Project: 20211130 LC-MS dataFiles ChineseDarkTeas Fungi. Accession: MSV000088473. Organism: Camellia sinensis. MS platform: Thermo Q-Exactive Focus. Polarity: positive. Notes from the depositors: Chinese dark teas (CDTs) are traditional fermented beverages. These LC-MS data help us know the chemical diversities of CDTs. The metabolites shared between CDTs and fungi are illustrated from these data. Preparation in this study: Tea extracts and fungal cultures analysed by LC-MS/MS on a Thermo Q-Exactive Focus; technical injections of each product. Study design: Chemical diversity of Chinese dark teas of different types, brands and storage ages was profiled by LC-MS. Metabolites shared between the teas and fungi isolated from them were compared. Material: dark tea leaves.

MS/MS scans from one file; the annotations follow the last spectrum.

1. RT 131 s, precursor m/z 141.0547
strong (>30%): 141.055 [C7H9O3+ precursor] 81.034 [C5H5O+ loss of C2H4O2] 53.039 [C4H5+ loss of C3H4O3]
medium (5-30%): 109.029 [C6H5O2+ loss of CH4O] 126.031 [C6H6O3+•] 98.036
weak (<5%): 100.024 98.954 52.893
2. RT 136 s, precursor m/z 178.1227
strong (>30%): 178.123 [C11H16NO+ precursor] 91.054 [C7H7+ loss of C4H9NO] 119.049 [C8H7O+ loss of C3H9N]
medium (5-30%): 58.066 [C3H8N+]
weak (<5%): 59.073
3. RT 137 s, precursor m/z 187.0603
strong (>30%): 141.055 [C7H9O3+ loss of CH2O2]
medium (5-30%): 81.034 [C5H5O+] 127.039 [C6H7O3+ loss of C2H4O2] 53.039 [C4H5+] 109.029 [C6H5O2+ loss of C2H6O3] 98.036 112.016
weak (<5%): 99.044 [C5H7O2+ loss of C3H4O3] 169.049
4. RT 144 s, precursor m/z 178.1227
strong (>30%): 178.123 [C11H16NO+ precursor] 91.054 [C7H7+ loss of C4H9NO] 119.049 [C8H7O+ loss of C3H9N]
medium (5-30%): 58.066 [C3H8N+]
weak (<5%): 113.964 88.022 141.959 131.975
5. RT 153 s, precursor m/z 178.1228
strong (>30%): 178.123 [C11H16NO+ precursor] 91.054 [C7H7+ loss of C4H9NO] 119.049 [C8H7O+ loss of C3H9N]
medium (5-30%): 58.066 [C3H8N+]
weak (<5%): 113.964 59.073
6. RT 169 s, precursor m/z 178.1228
strong (>30%): 178.123 [C11H16NO+ precursor] 91.054 [C7H7+ loss of C4H9NO] 119.049 [C8H7O+ loss of C3H9N]
medium (5-30%): 58.066 [C3H8N+]
weak (<5%): 59.073 113.964
7. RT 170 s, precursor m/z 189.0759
strong (>30%): 171.065 [C8H11O4+ loss of H2O] 111.044 [C6H7O2+ loss of C2H6O3] 83.049 [C5H7O+] 143.070 [C7H11O3+ loss of CH2O2]
medium (5-30%): 125.060 [C7H9O2+ loss of CH2O2 + H2O] 189.076 [C8H13O5+ precursor] 139.039 [C7H7O3+ loss of CH6O2] 55.055 [C4H7+] 97.029 [C5H5O2+ loss of C3H8O3] 129.055 [C6H9O3+ loss of C2H4O2] 87.044 [C4H7O2+] 153.055 [C8H9O3+ loss of 2 H2O] 97.065 [C6H9O+ loss of C2H4O4] 69.034 [C4H5O+] 61.029 [C2H5O2+]
weak (<5%): 110.036 82.041 67.055
8. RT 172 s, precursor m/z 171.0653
strong (>30%): 111.044 [C6H7O2+ loss of C2H4O2] 83.049 [C5H7O+ loss of C3H4O3] 171.065 [C8H11O4+ precursor] 143.071 [C7H11O3+ loss of CO]
medium (5-30%): 55.055 [C4H7+] 72.045 125.060 [C7H9O2+ loss of CH2O2] 89.071 87.044 [C4H7O2+ loss of C4H4O2] 139.039 [C7H7O3+ loss of CH4O]
weak (<5%): 82.042 61.029 93.034 65.039 153.055 97.065 83.086 97.029
9. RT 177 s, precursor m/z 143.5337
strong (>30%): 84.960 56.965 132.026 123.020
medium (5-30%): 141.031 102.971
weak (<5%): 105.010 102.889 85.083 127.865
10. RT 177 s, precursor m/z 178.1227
strong (>30%): 178.123 [C11H16NO+ precursor] 91.054 [C7H7+ loss of C4H9NO] 119.049 [C8H7O+ loss of C3H9N]
medium (5-30%): 58.066 [C3H8N+]
weak (<5%): 59.073
11. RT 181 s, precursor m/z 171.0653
strong (>30%): 111.044 [C6H7O2+ loss of C2H4O2] 83.049 [C5H7O+ loss of C3H4O3] 171.065 [C8H11O4+ precursor] 143.071 [C7H11O3+ loss of CO]
medium (5-30%): 139.039 [C7H7O3+ loss of CH4O] 125.060 [C7H9O2+ loss of CH2O2] 55.055 [C4H7+] 87.044 [C4H7O2+ loss of C4H4O2] 69.034 [C4H5O+]
weak (<5%): 61.029 [C2H5O2+] 101.060 [C5H9O2+ loss of C3H2O2] 97.065 72.045 67.055 110.036 97.029 129.055 73.029
12. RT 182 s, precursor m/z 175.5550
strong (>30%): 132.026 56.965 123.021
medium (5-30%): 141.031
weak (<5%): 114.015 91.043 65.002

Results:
1 (141.0547): Ion formula C7H9O3+; adduct and structure open. (p = 1.00)
2 (178.1227): Ion formula C11H16NO+; adduct and structure open. (p = 1.00).
Possible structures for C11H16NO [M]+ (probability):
  (3-formylphenyl)methyl-trimethylazanium, C[N+](C)(C)Cc1cccc(C=O)c1 (0.34)
  (2-formylphenyl)methyl-trimethylazanium, C[N+](C)(C)Cc1ccccc1C=O (0.27)
  trimethyl(phenacyl)azanium, C[N+](C)(C)CC(=O)c1ccccc1 (0.16)
  (4-formylphenyl)methyl-trimethylazanium, C[N+](C)(C)Cc1ccc(C=O)cc1 (0.04)
  something else (0.19)
3 (187.0603): C8H11O5+; most likely C8H10O5 as [M+H]+. No structure assigned. (p = 0.89)
4 (178.1227): Ion formula C11H16NO+; adduct and structure open.
Possible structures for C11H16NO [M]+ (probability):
  (3-formylphenyl)methyl-trimethylazanium, C[N+](C)(C)Cc1cccc(C=O)c1 (0.34)
  (2-formylphenyl)methyl-trimethylazanium, C[N+](C)(C)Cc1ccccc1C=O (0.27)
  trimethyl(phenacyl)azanium, C[N+](C)(C)CC(=O)c1ccccc1 (0.16)
  (4-formylphenyl)methyl-trimethylazanium, C[N+](C)(C)Cc1ccc(C=O)cc1 (0.04)
  something else (0.19)
5 (178.1228): Ion formula C11H16NO+; adduct and structure open.
Possible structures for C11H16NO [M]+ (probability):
  (3-formylphenyl)methyl-trimethylazanium, C[N+](C)(C)Cc1cccc(C=O)c1 (0.34)
  (2-formylphenyl)methyl-trimethylazanium, C[N+](C)(C)Cc1ccccc1C=O (0.27)
  trimethyl(phenacyl)azanium, C[N+](C)(C)CC(=O)c1ccccc1 (0.16)
  (4-formylphenyl)methyl-trimethylazanium, C[N+](C)(C)Cc1ccc(C=O)cc1 (0.04)
  something else (0.19)
6 (178.1228): Ion formula C11H16NO+; adduct and structure open. (p = 1.00).
Possible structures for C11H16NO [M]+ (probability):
  (3-formylphenyl)methyl-trimethylazanium, C[N+](C)(C)Cc1cccc(C=O)c1 (0.34)
  (2-formylphenyl)methyl-trimethylazanium, C[N+](C)(C)Cc1ccccc1C=O (0.27)
  trimethyl(phenacyl)azanium, C[N+](C)(C)CC(=O)c1ccccc1 (0.16)
  (4-formylphenyl)methyl-trimethylazanium, C[N+](C)(C)Cc1ccc(C=O)cc1 (0.04)
  something else (0.19)
7 (189.0759): C8H13O5+; most likely C8H12O5 as [M+H]+. No structure assigned.
8 (171.0653): Ion formula C8H11O4+; adduct and structure open.
9 (143.5337): Not annotated.
10 (178.1227): Ion formula C11H16NO+; adduct and structure open. Likely class: Benzene and substituted derivatives.
Possible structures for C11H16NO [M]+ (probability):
  (3-formylphenyl)methyl-trimethylazanium, C[N+](C)(C)Cc1cccc(C=O)c1 (0.34)
  (2-formylphenyl)methyl-trimethylazanium, C[N+](C)(C)Cc1ccccc1C=O (0.27)
  trimethyl(phenacyl)azanium, C[N+](C)(C)CC(=O)c1ccccc1 (0.16)
  (4-formylphenyl)methyl-trimethylazanium, C[N+](C)(C)Cc1ccc(C=O)cc1 (0.04)
  something else (0.19)
11 (171.0653): Ion formula C8H11O4+; adduct and structure open.
12 (175.5550): Unassigned.
